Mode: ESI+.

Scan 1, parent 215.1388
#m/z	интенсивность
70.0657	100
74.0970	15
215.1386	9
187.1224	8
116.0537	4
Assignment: Likely formula C10H18N2O3 ([M+H]+, ion C10H19N2O3+). Likely class: Carboxylic acids and derivatives. (p = 0.97). It comes off at 173 s.
Annotated peaks: m/z 70.0657 C4H8N+; m/z 74.0970 C4H12N+; m/z 215.1386 C10H19N2O3+ precursor
Ranked candidates for C10H18N2O3 [M+H]+: H-Pro-Val-OH, CC(C)C(NC(=O)C1CCCN1)C(=O)O (27%); not listed (73%)

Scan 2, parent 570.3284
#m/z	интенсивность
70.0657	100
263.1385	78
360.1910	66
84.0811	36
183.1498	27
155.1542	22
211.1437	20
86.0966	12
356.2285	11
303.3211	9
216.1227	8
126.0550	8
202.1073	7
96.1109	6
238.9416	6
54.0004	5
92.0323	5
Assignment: Likely formula C30H43N5O6 ([M+H]+, ion C30H44N5O6+). Likely class: Polypeptides. (p = 0.97). It comes off at 173 s.
Annotated peaks: m/z 70.0657 C4H8N+; m/z 84.0811 C5H10N+; m/z 86.0966 C5H12N+; m/z 126.0550 C6H8NO2+; m/z 155.1542 C9H19N2+; m/z 183.1498 C10H19N2O+; m/z 202.1073 C9H16NO4+; m/z 211.1437 C11H19N2O2+; m/z 216.1227 C10H18NO4+; m/z 263.1385 C14H19N2O3+
Ranked candidates for C30H43N5O6 [M+H]+: CC(C)CC(N)C(=O)N1CCCC1C(=O)N1CCCC1C(=O)N1CCCC1C(=O)NC(Cc1ccccc1)C(=O)O (24%); CCC(C)C(NC(=O)C1CCCN1)C(=O)N1CCCC1C(=O)N1CCCC1C(=O)NC(Cc1ccccc1)C(=O)O (in silico) (5%); CCC(C)C(N)C(=O)N1CCCC1C(=O)N1CCCC1C(=O)N1CCCC1C(=O)NC(Cc1ccccc1)C(=O)O (in silico) (3%); not listed (68%)

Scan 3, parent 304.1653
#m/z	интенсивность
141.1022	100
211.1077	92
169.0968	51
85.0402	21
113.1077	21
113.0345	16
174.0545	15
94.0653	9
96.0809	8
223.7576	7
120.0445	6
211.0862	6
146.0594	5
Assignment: Likely formula C16H21N3O3 ([M+H]+, ion C16H22N3O3+). Likely class: Carboxylic acids and derivatives. (p = 0.98). It comes off at 174 s.
Annotated peaks: m/z 85.0402 C3H5N2O+; m/z 94.0653 C6H8N+; m/z 96.0809 C6H10N+; m/z 113.0345 C4H5N2O2+; m/z 113.1077 C6H13N2+; m/z 120.0445 C7H6NO+; m/z 141.1022 C7H13N2O+; m/z 146.0594 C9H8NO+; m/z 169.0968 C8H13N2O2+; m/z 174.0545 C10H8NO2+; m/z 211.0862 C13H11N2O+ (loss of C3H11NO2); m/z 211.1077 C10H15N2O3+ (loss of C6H7N)
Ranked candidates for C16H21N3O3 [M+H]+: CC(C)CC1NC(=O)C(CC(=O)Nc2ccccc2)NC1=O (in silico) (16%); not listed (84%)

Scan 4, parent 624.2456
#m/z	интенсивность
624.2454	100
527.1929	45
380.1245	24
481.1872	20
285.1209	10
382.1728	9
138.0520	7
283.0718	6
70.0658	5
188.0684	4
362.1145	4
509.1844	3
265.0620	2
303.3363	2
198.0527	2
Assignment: Likely formula C29H39N5O7S ([M+Na]+, ion C29H39N5NaO7S+). (p = 0.99). It comes off at 176 s.
Annotated peaks: m/z 70.0658 C4H8N+; m/z 188.0684 C9H11NNaO2+; m/z 198.0527 C10H9NNaO2+; m/z 285.1209 C14H18N2NaO3+; m/z 527.1929 C24H32N4NaO6S+ (loss of C5H7NO); m/z 624.2454 C29H39N5NaO7S+ precursor
Ranked candidates for C29H39N5O7S [M+Na]+: CSCCC(NC(=O)C1CCC(=O)N1)C(=O)N1CCCC1C(=O)NC(Cc1ccccc1)C(=O)N1CCCC1C(=O)O (in silico) (18%); not listed (82%)

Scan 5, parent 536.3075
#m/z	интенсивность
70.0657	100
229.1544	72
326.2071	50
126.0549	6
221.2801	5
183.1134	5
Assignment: Likely formula C26H41N5O7 ([M+H]+, ion C26H42N5O7+). Likely class: Polypeptides. (p = 0.99). It comes off at 178 s.
Annotated peaks: m/z 70.0657 C4H8N+; m/z 126.0549 C6H8NO2+; m/z 183.1134 C9H15N2O2+; m/z 229.1544 C11H21N2O3+; m/z 326.2071 C16H28N3O4+
Ranked candidates for C26H41N5O7 [M+H]+: CC(C)CC(NC(=O)C1CCCN1C(=O)C1CCCN1C(=O)C(NC(=O)C1CCC(=O)N1)C(C)C)C(=O)O (in silico) (8%); CCC(C)C(NC(=O)C1CCCN1C(=O)C1CCCN1C(=O)C(NC(=O)C1CCC(=O)N1)C(C)C)C(=O)O (in silico) (5%); not listed (87%)

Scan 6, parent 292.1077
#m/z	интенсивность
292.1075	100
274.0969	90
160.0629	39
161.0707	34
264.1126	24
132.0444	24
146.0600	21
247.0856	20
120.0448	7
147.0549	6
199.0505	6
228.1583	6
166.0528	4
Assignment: Likely formula C17H13N3O2 ([M+H]+, ion C17H14N3O2+). (p = 0.98). It comes off at 178 s.
Annotated peaks: m/z 120.0448 C7H6NO+; m/z 132.0444 C8H6NO+; m/z 146.0600 C9H8NO+; m/z 147.0549 C8H7N2O+; m/z 160.0629 C9H8N2O+•; m/z 161.0707 C9H9N2O+; m/z 199.0505 C11H7N2O2+ (loss of C6H7N); m/z 264.1126 C16H14N3O+ (loss of CO); m/z 274.0969 C17H12N3O+ (loss of H2O); m/z 292.1075 C17H14N3O2+ precursor
Ranked candidates for C17H13N3O2 [M+H]+: O=C1Nc2ccccc2C1Cc1nc2ccccc2c(=O)[nH]1 (in silico) (16%); O=c1c2ccccc2nc2n1C1Nc3ccccc3C1(O)C2 (5%); not listed (79%)

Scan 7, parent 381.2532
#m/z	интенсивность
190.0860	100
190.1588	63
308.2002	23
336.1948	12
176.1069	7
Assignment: Likely formula C24H32N2O2 ([M+H]+, ion C24H33N2O2+). Likely class: Oxazinanes. (p = 0.98). It comes off at 178 s.
Annotated peaks: m/z 176.1069 C11H14NO+; m/z 190.0860 C11H12NO2+; m/z 190.1588 C13H20N+
Ranked candidates for C24H32N2O2 [M+H]+: CCC(Cc1ccc(C)cc1)(C(=O)c1ccc(N2CCOCC2)cc1)N(C)C (46%); CCC(Cc1cccc(C)c1)(C(=O)c1ccc(N2CCOCC2)cc1)N(C)C (7%); CCC(Cc1ccccc1C)(C(=O)c1ccc(N2CCOCC2)cc1)N(C)C (4%); CCCC(Cc1ccccc1)(C(=O)c1ccc(N2CCOCC2)cc1)N(C)C (3%); not listed (40%)

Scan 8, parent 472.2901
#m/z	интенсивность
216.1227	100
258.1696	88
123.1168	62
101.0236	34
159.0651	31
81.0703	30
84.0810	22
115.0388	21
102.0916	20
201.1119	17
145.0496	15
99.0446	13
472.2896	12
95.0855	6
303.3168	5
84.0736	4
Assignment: Precursor ion composition C24H42NO8+; no structure assigned. It comes off at 179 s.
Annotated peaks: m/z 81.0703 C6H9+; m/z 95.0855 C7H11+; m/z 99.0446 C5H7O2+; m/z 101.0236 C4H5O3+; m/z 115.0388 C5H7O3+; m/z 123.1168 C9H15+; m/z 145.0496 C6H9O4+; m/z 159.0651 C7H11O4+; m/z 201.1119 C10H17O4+; m/z 216.1227 C10H18NO4+; m/z 258.1696 C13H24NO4+; m/z 472.2896 C24H42NO8+ precursor

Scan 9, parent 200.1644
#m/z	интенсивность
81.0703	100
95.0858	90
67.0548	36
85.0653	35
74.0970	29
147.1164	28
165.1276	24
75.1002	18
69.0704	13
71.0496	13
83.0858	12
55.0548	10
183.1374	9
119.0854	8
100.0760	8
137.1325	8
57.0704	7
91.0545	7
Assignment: The ion is C11H22NO2+. (p = 0.99). It comes off at 181 s.
Annotated peaks: m/z 55.0548 C4H7+; m/z 57.0704 C4H9+; m/z 67.0548 C5H7+; m/z 69.0704 C5H9+; m/z 71.0496 C4H7O+; m/z 74.0970 C4H12N+; m/z 81.0703 C6H9+; m/z 83.0858 C6H11+; m/z 85.0653 C5H9O+; m/z 91.0545 C7H7+; m/z 95.0858 C7H11+; m/z 100.0760 C5H10NO+; m/z 119.0854 C9H11+ (loss of C2H11NO2); m/z 137.1325 C10H17+ (loss of CH5NO2); m/z 147.1164 C11H15+ (loss of 2 H2O + NH3); m/z 165.1276 C11H17O+ (loss of H2O + NH3); m/z 183.1374 C11H19O2+ (loss of NH3)

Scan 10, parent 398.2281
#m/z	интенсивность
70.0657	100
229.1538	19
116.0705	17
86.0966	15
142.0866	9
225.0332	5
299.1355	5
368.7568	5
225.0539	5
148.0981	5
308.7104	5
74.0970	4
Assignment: Likely formula C19H31N3O6 ([M+H]+, ion C19H32N3O6+). (p = 0.95). It comes off at 181 s.
Annotated peaks: m/z 70.0657 C4H8N+; m/z 74.0970 C4H12N+; m/z 86.0966 C5H12N+; m/z 116.0705 C5H10NO2+; m/z 142.0866 C7H12NO2+

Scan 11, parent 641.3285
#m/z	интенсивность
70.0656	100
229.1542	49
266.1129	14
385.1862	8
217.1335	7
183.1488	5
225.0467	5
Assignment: Likely formula C32H44N6O8 ([M+H]+, ion C32H45N6O8+). (p = 0.91). It comes off at 182 s.
Annotated peaks: m/z 70.0656 C4H8N+; m/z 183.1488 C10H19N2O+; m/z 217.1335 C13H17N2O+; m/z 225.0467 C4H9N4O7+; m/z 229.1542 C11H21N2O3+; m/z 266.1129 C10H14N6O3+•; m/z 385.1862 C19H29O8+

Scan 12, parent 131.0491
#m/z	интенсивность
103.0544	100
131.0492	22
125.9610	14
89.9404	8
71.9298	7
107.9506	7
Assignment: The ion is C9H7O+. (p = 1.00). It comes off at 183 s.
Annotated peaks: m/z 103.0544 C8H7+ (loss of CO); m/z 131.0492 C9H7O+ precursor

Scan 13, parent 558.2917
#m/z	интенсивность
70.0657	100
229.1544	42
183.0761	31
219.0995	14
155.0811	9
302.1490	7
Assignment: The ion is C28H40N5O7+. (p = 0.96). It comes off at 184 s.
Annotated peaks: m/z 70.0657 C4H8N+; m/z 155.0811 C7H11N2O2+; m/z 183.0761 C8H11N2O3+; m/z 219.0995 C11H13N3O2+•; m/z 229.1544 C11H21N2O3+

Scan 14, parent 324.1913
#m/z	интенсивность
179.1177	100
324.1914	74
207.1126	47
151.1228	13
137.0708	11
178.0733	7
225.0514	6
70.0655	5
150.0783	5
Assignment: Likely formula C16H25N3O4 ([M+H]+, ion C16H26N3O4+). Likely class: Carboxylic acids and derivatives. (p = 0.87). It comes off at 185 s.
Annotated peaks: m/z 70.0655 C4H8N+; m/z 137.0708 C7H9N2O+; m/z 151.1228 C9H15N2+; m/z 179.1177 C10H15N2O+; m/z 207.1126 C11H15N2O2+; m/z 324.1914 C16H26N3O4+ precursor

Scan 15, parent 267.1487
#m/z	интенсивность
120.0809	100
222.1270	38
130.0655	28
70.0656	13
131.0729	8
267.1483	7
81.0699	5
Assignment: The ion is C17H19N2O+. (p = 0.99). It comes off at 187 s.
Annotated peaks: m/z 70.0656 C4H8N+; m/z 81.0699 C6H9+; m/z 120.0809 C8H10N+; m/z 130.0655 C9H8N+; m/z 222.1270 C16H16N+ (loss of CH3NO); m/z 267.1483 C17H19N2O+ precursor

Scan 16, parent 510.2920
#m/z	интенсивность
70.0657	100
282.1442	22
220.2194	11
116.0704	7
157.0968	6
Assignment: Likely formula C24H39N5O7 ([M+H]+, ion C24H40N5O7+). Likely class: Polypeptides. (p = 0.98). It comes off at 191 s.
Annotated peaks: m/z 70.0657 C4H8N+; m/z 116.0704 C5H10NO2+; m/z 157.0968 C7H13N2O2+
Ranked candidates for C24H39N5O7 [M+H]+: CCC(C)C(NC(=O)C1CCCN1C(=O)C(CO)NC(=O)C1CCCN1)C(=O)N1CCCC1C(=O)O (in silico) (16%); CCC(C)C(NC(=O)C1CCCN1C(=O)C1CCCN1C(=O)C(N)CO)C(=O)N1CCCC1C(=O)O (in silico) (5%); not listed (79%)

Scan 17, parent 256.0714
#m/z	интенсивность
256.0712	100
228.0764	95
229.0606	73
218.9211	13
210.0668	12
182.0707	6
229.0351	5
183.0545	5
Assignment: Likely formula C13H9N3O3 ([M+H]+, ion C13H10N3O3+). (p = 0.96). It comes off at 192 s.
Annotated peaks: m/z 182.0707 C11H8N3+ (loss of C2H2O3); m/z 210.0668 C12H8N3O+ (loss of CH2O2); m/z 228.0764 C12H10N3O2+ (loss of CO); m/z 229.0606 C12H9N2O3+ (loss of HCN); m/z 256.0712 C13H10N3O3+ precursor
Ranked candidates for C13H9N3O3 [M+H]+: 1-carbamoyl-9H-pyrido[3,4-b]indole-3-carboxylic acid, NC(=O)c1nc(C(=O)O)cc2c1[nH]c1ccccc12 (48%); not listed (52%)

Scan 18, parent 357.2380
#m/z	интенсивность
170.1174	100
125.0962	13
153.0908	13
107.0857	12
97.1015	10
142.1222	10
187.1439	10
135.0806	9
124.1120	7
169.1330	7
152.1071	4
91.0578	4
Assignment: Likely formula C18H32N2O5 ([M+H]+, ion C18H33N2O5+). (p = 0.93). It comes off at 194 s.
Annotated peaks: m/z 97.1015 C7H13+; m/z 107.0857 C8H11+; m/z 124.1120 C8H14N+; m/z 125.0962 C8H13O+; m/z 135.0806 C9H11O+; m/z 142.1222 C8H16NO+; m/z 152.1071 C9H14NO+; m/z 153.0908 C9H13O2+; m/z 169.1330 C9H17N2O+; m/z 170.1174 C9H16NO2+; m/z 187.1439 C9H19N2O2+
Ranked candidates for C18H32N2O5 [M+H]+: NC(=O)CCCCCCCC(=O)NC(=O)CCCCCCCC(=O)O (in silico) (19%); not listed (81%)

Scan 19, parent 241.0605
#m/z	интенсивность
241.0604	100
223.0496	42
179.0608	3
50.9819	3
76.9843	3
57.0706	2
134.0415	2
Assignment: Likely formula C13H8N2O3 ([M+H]+, ion C13H9N2O3+). Likely class: Diazanaphthalenes. (p = 0.97). It comes off at 194 s.
Annotated peaks: m/z 179.0608 C12H7N2+ (loss of CH2O3); m/z 223.0496 C13H7N2O2+ (loss of H2O); m/z 241.0604 C13H9N2O3+ precursor
Ranked candidates for C13H8N2O3 [M+H]+: 2-Hydroxyphenanzine-1-Carboxylic acid, O=C(O)c1c2[nH]c3ccccc3nc-2ccc1=O (13%); 6-hydroxyphenazine-1-carboxylic acid, O=C(O)c1cccc2nc3c(O)cccc3nc12 (6%); not listed (81%)

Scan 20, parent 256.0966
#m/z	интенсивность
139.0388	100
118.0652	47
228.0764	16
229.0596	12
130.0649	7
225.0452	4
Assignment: Likely formula C15H13NO3 ([M+H]+, ion C15H14NO3+). (p = 0.93). It comes off at 195 s.
Annotated peaks: m/z 118.0652 C8H8N+; m/z 130.0649 C9H8N+; m/z 139.0388 C7H7O3+

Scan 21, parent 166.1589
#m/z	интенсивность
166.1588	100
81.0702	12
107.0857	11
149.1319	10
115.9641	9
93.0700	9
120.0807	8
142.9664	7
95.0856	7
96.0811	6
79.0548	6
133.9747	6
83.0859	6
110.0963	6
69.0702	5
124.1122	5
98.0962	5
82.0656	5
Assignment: The ion is C11H20N+. May be an in-source fragment. (p = 0.96). It comes off at 196 s.
Annotated peaks: m/z 69.0702 C5H9+ (loss of C6H11N); m/z 79.0548 C6H7+ (loss of C5H13N); m/z 81.0702 C6H9+ (loss of C5H11N); m/z 82.0656 C5H8N+ (loss of C6H12); m/z 83.0859 C6H11+ (loss of C5H9N); m/z 93.0700 C7H9+ (loss of C4H11N); m/z 95.0856 C7H11+ (loss of C4H9N); m/z 96.0811 C6H10N+ (loss of C5H10); m/z 98.0962 C6H12N+ (loss of C5H8); m/z 107.0857 C8H11+ (loss of C3H9N); m/z 110.0963 C7H12N+ (loss of C4H8); m/z 124.1122 C8H14N+ (loss of C3H6); m/z 149.1319 C11H17+ (loss of NH3); m/z 166.1588 C11H20N+ precursor

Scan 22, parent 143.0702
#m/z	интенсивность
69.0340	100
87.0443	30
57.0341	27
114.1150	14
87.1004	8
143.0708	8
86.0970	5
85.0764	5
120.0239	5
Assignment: The ion is C7H11O3+. (p = 1.00). It comes off at 197 s.
Annotated peaks: m/z 57.0341 C3H5O+ (loss of C4H6O2); m/z 69.0340 C4H5O+ (loss of C3H6O2); m/z 87.0443 C4H7O2+ (loss of C3H4O); m/z 143.0708 C7H11O3+ precursor
Ranked candidates: Glycidyl methacrylate, C=C(C)C(=O)OCC1CO1 as [M+H]+ (28%); 3,3-dihydroxypropyl (E)-but-2-enoate, CC=CC(=O)OCCC(O)O as [M+H-H2O]+ (6%); 1,3-dihydroxypropan-2-yl (Z)-but-2-enoate, CC=CC(=O)OC(CO)CO as [M+H-H2O]+ (5%); 2,3-dihydroxypropyl 2-methylprop-2-enoate, C=C(C)C(=O)OCC(O)CO as [M+H-H2O]+ (5%); 3,3-dihydroxypropyl 2-methylprop-2-enoate, C=C(C)C(=O)OCCC(O)O as [M+H-H2O]+ (5%); not listed (51%)

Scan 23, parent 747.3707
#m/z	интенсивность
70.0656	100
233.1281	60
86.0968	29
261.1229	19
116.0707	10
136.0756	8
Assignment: The ion is C39H51N6O9+. Likely class: Polypeptides. (p = 0.98). It comes off at 198 s.
Annotated peaks: m/z 70.0656 C4H8N+; m/z 86.0968 C5H12N+; m/z 116.0707 C5H10NO2+; m/z 136.0756 C8H10NO+; m/z 233.1281 C13H17N2O2+; m/z 261.1229 C14H17N2O3+

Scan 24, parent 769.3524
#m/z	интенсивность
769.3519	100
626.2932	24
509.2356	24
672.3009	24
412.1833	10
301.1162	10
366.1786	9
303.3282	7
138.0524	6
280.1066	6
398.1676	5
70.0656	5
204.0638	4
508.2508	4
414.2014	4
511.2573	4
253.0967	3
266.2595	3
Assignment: Likely formula C39H50N6O9 ([M+Na]+, ion C39H50N6NaO9+). Likely class: Polypeptides. (p = 0.96). It comes off at 199 s.
Annotated peaks: m/z 70.0656 C4H8N+; m/z 138.0524 C5H9NNaO2+; m/z 204.0638 C9H11NNaO3+; m/z 253.0967 C15H13N2O2+; m/z 266.2595 C16H32N3+; m/z 280.1066 C14H15N3NaO2+; m/z 301.1162 C14H18N2NaO4+; m/z 398.1676 C16H24N5O7+; m/z 412.1833 C17H26N5O7+; m/z 509.2356 C22H33N6O8+; m/z 626.2932 C30H43N4NaO9+•; m/z 672.3009 C34H43N5NaO8+ (loss of C5H7NO); m/z 769.3519 C39H50N6NaO9+ precursor

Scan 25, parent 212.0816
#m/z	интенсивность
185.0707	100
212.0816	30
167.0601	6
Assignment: Likely formula C12H9N3O ([M+H]+, ion C12H10N3O+). (p = 0.99). It comes off at 202 s.
Annotated peaks: m/z 167.0601 C11H7N2+ (loss of CH3NO); m/z 185.0707 C11H9N2O+ (loss of HCN); m/z 212.0816 C12H10N3O+ precursor
Ranked candidates for C12H9N3O [M+H]+: 9H-Pyrido[3,4-b]indole-1-carboxamide, NC(=O)c1nccc2c1[nH]c1ccccc12 (25%); 9H-pyrido[3,4-b]indole-3-carboxamide, NC(=O)c1cc2c(cn1)[nH]c1ccccc12 (12%); not listed (63%)

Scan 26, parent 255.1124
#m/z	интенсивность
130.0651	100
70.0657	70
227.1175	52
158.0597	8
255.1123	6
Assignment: The ion is C15H15N2O2+. (p = 1.00). It comes off at 202 s.
Annotated peaks: m/z 70.0657 C4H8N+; m/z 130.0651 C9H8N+; m/z 158.0597 C10H8NO+ (loss of C5H7NO); m/z 227.1175 C14H15N2O+ (loss of CO); m/z 255.1123 C15H15N2O2+ precursor

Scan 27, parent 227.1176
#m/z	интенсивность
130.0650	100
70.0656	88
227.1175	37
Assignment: The ion is C14H15N2O+. Likely class: Indoles and derivatives. (p = 0.99). It comes off at 204 s.
Annotated peaks: m/z 70.0656 C4H8N+; m/z 130.0650 C9H8N+ (loss of C5H7NO); m/z 227.1175 C14H15N2O+ precursor

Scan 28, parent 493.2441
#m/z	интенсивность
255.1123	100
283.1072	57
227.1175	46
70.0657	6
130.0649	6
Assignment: The ion is C27H33N4O5+. Another ion of the same compound would help confirm this. (p = 0.93). It comes off at 204 s.
Annotated peaks: m/z 70.0657 C4H8N+; m/z 130.0649 C9H8N+; m/z 227.1175 C14H15N2O+; m/z 255.1123 C15H15N2O2+; m/z 283.1072 C16H15N2O3+

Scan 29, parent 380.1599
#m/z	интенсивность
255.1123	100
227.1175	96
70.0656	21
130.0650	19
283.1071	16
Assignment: Likely formula C21H21N3O4 ([M+H]+, ion C21H22N3O4+). (p = 0.97). It comes off at 204 s.
Annotated peaks: m/z 70.0656 C4H8N+; m/z 130.0650 C9H8N+; m/z 227.1175 C14H15N2O+; m/z 255.1123 C15H15N2O2+; m/z 283.1071 C16H15N2O3+ (loss of C5H7NO)

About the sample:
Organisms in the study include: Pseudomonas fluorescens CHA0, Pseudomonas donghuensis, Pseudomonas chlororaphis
Mass spectrometer: Q Exactive HF
Preparation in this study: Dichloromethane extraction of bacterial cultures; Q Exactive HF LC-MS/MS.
Extract: dichloromethane
Data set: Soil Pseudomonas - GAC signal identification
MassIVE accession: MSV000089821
